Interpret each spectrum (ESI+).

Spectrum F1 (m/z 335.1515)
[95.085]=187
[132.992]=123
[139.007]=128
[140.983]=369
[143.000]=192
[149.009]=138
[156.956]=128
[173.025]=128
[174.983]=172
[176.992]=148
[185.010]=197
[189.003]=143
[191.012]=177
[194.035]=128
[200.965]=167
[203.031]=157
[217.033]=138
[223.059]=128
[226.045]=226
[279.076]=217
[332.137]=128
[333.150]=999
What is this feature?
No annotation. Observed at 6.0 min.

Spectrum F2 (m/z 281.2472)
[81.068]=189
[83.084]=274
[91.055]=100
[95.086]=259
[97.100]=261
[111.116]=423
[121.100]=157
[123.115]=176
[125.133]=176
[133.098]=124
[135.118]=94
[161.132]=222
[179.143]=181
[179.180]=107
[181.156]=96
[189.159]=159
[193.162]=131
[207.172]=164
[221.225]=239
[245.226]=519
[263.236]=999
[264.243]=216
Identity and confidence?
The ion is C18H33O2+. Likely class: Fatty Acyls. Observed at 6.5 min.
Assigned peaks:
  263.236 = C18H31O+ (H2O lost)
  245.226 = C18H29+ (2 H2O lost)
  221.225 = C16H29+ (C2H4O2 lost)
  179.180 = C13H23+
  179.143 = C12H19O+
  135.118 = C10H15+
  125.133 = C9H17+
  111.116 = C8H15+
  95.086 = C7H11+
  91.055 = C7H7+
  83.084 = C6H11+

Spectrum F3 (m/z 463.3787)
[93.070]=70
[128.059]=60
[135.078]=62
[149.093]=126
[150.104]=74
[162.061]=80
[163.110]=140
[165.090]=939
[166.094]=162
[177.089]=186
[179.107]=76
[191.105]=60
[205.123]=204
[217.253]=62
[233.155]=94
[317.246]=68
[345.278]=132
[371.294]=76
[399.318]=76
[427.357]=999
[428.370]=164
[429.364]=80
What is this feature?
The ion is C29H51O4+. Observed at 6.7 min.
Assigned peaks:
  427.357 = C29H47O2+ (2 H2O lost)
  345.278 = C23H37O2+
  317.246 = C21H33O2+
  205.123 = C13H17O2+
  179.107 = C11H15O2+
  165.090 = C10H13O2+
  93.070 = C7H9+

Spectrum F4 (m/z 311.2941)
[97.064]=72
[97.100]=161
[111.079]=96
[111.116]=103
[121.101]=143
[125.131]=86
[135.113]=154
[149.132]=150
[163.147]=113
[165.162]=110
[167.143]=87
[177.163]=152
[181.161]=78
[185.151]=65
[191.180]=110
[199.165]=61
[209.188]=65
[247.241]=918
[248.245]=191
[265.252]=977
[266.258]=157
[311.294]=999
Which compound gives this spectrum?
Likely formula C20H38O2 ([M+H]+, ion C20H39O2+). Likely class: Fatty Acyls. Observed at 6.9 min.
Assigned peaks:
  311.294 = precursor
  265.252 = C18H33O+ (C2H6O lost)
  247.241 = C18H31+ (C2H8O2 lost)
  167.143 = C11H19O+
  163.147 = C12H19+
  149.132 = C11H17+
  121.101 = C9H13+
  111.116 = C8H15+
  111.079 = C7H11O+
  97.064 = C6H9O+

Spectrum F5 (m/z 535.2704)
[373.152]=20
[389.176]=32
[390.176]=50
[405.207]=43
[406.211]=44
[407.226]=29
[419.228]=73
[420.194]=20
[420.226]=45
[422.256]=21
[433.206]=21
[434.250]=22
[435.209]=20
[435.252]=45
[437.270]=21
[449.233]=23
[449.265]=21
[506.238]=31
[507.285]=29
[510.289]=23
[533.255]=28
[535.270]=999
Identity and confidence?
No confident match or formula. Observed at 6.9 min.

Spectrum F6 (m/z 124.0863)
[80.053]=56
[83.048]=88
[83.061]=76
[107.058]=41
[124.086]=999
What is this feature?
The ion is C6H10N3+. Observed at 9.8 min.
Assigned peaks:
  124.086 = precursor
  83.061 = C4H7N2+ (C2H3N lost)

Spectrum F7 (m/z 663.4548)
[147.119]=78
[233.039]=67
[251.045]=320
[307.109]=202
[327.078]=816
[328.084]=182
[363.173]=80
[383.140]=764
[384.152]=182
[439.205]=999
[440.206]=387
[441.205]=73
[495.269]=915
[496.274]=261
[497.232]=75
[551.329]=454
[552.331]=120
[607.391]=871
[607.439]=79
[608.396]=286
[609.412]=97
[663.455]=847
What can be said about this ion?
[M+H]+ of C42H63O4P. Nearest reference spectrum Tris(2,4-di-tert-butylphenyl)phosphate, CC(C)(C)c1ccc(OP(=O)(Oc2ccc(C(C)(C)C)cc2C(C)(C)C)Oc2ccc(C(C)(C)C)cc2C(C)(C)C)c(C(C)(C)C)c1; the fit is partial, so an isomer is as likely. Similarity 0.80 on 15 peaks. Observed at 9.9 min.
Assigned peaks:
  663.455 = precursor
  607.391 = C38H56O4P+ (C4H8 lost)
  551.329 = C34H48O4P+
  495.269 = C30H40O4P+
  439.205 = C26H32O4P+
  383.140 = C22H24O4P+

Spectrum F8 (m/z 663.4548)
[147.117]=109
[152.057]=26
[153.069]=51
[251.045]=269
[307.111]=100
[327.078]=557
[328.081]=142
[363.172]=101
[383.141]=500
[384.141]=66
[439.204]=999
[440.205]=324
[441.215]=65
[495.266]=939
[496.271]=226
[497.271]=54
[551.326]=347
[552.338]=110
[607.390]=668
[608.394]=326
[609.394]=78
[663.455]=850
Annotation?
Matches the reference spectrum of Tris(2,4-di-tert-butylphenyl)phosphate. Formula C42H63O4P, ion [M+H]+, structure CC(C)(C)c1ccc(OP(=O)(Oc2ccc(C(C)(C)C)cc2C(C)(C)C)Oc2ccc(C(C)(C)C)cc2C(C)(C)C)c(C(C)(C)C)c1. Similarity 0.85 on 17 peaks. Observed at 9.9 min.
Assigned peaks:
  663.455 = precursor
  607.390 = C38H56O4P+ (C4H8 lost)
  552.338 = C34H49O4P+•
  551.326 = C34H48O4P+
  495.266 = C30H40O4P+
  439.204 = C26H32O4P+
  383.141 = C22H24O4P+

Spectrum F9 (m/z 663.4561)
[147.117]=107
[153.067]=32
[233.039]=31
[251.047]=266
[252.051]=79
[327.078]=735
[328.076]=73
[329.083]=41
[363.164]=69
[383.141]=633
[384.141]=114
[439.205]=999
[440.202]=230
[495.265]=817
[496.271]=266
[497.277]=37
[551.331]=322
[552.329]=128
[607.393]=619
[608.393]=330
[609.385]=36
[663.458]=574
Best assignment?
[M+H]+ of C42H63O4P. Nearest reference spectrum Tris(2,4-di-tert-butylphenyl)phosphate, CC(C)(C)c1ccc(OP(=O)(Oc2ccc(C(C)(C)C)cc2C(C)(C)C)Oc2ccc(C(C)(C)C)cc2C(C)(C)C)c(C(C)(C)C)c1; the fit is partial, so an isomer is as likely. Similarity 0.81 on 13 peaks. Observed at 9.9 min.
Assigned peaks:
  663.458 = precursor
  607.393 = C38H56O4P+ (C4H8 lost)
  551.331 = C34H48O4P+
  496.271 = C30H41O4P+•
  495.265 = C30H40O4P+
  439.205 = C26H32O4P+
  383.141 = C22H24O4P+
